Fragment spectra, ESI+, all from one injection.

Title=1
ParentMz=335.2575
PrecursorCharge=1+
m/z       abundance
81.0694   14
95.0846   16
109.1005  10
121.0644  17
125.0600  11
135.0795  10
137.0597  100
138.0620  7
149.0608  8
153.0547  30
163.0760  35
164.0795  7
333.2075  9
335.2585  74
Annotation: Main product ions: 163.0760 C10H11O2+, 153.0547 C8H9O3+, 137.0597 C8H9O2+, 121.0644 C8H9O+. Ion formula probably C21H35O3+. Confidence 0.82. RT 655 s.

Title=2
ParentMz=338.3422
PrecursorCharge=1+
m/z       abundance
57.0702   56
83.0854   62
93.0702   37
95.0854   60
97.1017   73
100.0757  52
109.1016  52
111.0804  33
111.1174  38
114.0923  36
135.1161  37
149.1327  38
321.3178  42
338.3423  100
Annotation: Fragment formulas: 97.1017 C7H13+, 95.0854 C7H11+, 83.0854 C6H11+, 57.0702 C4H9+. Ion formula C22H44NO+; adduct and structure open. Likely class: Fatty Acyls. Confidence 1.00. RT 661 s.

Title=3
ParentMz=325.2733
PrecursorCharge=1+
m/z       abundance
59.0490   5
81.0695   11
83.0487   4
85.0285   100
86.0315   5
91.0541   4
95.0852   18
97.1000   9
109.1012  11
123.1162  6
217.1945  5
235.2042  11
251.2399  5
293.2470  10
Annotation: Peaks explained: 293.2470 C19H33O2+, 123.1162 C9H15+, 109.1012 C8H13+, 95.0852 C7H11+, 85.0285 C4H5O2+, 81.0695 C6H9+. Likely formula C20H36O3 ([M+H]+, ion C20H37O3+). Confidence 0.95. RT 664 s.

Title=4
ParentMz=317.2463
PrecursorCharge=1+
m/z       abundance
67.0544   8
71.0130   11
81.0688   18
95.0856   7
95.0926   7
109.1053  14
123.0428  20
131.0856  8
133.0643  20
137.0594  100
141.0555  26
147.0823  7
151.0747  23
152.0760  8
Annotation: Peaks explained: 151.0747 C9H11O2+, 137.0594 C8H9O2+, 133.0643 C9H9O+, 71.0130 C3H3O2+. Ion formula C21H33O2+; adduct and structure open. Confidence 0.95. RT 674 s.

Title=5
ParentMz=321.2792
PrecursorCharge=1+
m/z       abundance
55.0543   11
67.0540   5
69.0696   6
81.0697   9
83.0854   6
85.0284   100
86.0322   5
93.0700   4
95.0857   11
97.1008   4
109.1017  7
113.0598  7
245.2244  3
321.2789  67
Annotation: Peaks explained: 95.0857 C7H11+, 85.0284 C4H5O2+, 81.0697 C6H9+, 55.0543 C4H7+. Likely formula C21H36O2 ([M+H]+, ion C21H37O2+). Confidence 0.94. RT 679 s.
Chance of each structure for C21H36O2 [M+H]+: CCCCC=CCCCCCCCCCC1CC(=O)C=C(C)O1 (in silico) 0.14 | none of these 0.86

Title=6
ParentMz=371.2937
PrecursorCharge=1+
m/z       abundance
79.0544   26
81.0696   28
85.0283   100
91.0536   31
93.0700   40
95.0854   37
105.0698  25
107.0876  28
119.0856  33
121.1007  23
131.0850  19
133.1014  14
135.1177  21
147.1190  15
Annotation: Ion formula C25H39O2+; adduct and structure open. Confidence 0.96. RT 681 s.

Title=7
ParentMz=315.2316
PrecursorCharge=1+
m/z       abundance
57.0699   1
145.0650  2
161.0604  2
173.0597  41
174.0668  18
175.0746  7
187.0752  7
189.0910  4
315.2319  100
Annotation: Fragment formulas: 187.0752 C12H11O2+, 175.0746 C11H11O2+, 173.0597 C11H9O2+. Likely formula C21H30O2 ([M+H]+, ion C21H31O2+). Confidence 0.86. RT 683 s.

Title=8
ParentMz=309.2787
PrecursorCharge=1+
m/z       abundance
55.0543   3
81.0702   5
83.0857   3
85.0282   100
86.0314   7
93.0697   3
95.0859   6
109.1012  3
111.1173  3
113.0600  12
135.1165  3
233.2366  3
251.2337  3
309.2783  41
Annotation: Main product ions: 113.0600 C6H9O2+, 85.0282 C4H5O2+. Likely formula C20H36O2 ([M+H]+, ion C20H37O2+). Confidence 0.96. RT 685 s.
Chance of each structure for C20H36O2 [M+H]+: CCCCCCCCCCCCCCC1CC(=O)C=C(C)O1 (in silico) 0.19 | none of these 0.81

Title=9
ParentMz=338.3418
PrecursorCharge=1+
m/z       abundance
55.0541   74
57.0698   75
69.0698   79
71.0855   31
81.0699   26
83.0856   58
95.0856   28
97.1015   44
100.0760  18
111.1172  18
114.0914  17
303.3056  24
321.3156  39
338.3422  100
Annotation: Fragments: 83.0856 C6H11+, 69.0698 C5H9+, 57.0698 C4H9+, 55.0541 C4H7+. Ion formula C22H44NO+; adduct and structure open. Likely class: Fatty Acyls. Confidence 1.00. RT 687 s.

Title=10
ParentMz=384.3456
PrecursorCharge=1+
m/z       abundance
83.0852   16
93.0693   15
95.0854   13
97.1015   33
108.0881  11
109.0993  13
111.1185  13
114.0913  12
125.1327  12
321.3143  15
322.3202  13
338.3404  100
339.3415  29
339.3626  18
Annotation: Assigned ions: 338.3404 C22H44NO+, 321.3143 C22H41O+, 97.1015 C7H13+, 95.0854 C7H11+, 93.0693 C7H9+, 83.0852 C6H11+. Ion formula C23H46NO3+; adduct and structure open. Confidence 0.99. RT 714 s.

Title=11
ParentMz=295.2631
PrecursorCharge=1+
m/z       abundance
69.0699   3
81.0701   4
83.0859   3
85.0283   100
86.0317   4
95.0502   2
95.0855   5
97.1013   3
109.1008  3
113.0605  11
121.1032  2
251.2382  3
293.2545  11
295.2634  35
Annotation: Assigned ions: 113.0605 C6H9O2+, 95.0855 C7H11+, 85.0283 C4H5O2+, 81.0701 C6H9+. Ion formula C19H35O2+; adduct and structure open. Confidence 0.97. RT 720 s.

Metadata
Organism: Dictyotales
Instrument: UHPLC-ESI-MS qTof
Preparation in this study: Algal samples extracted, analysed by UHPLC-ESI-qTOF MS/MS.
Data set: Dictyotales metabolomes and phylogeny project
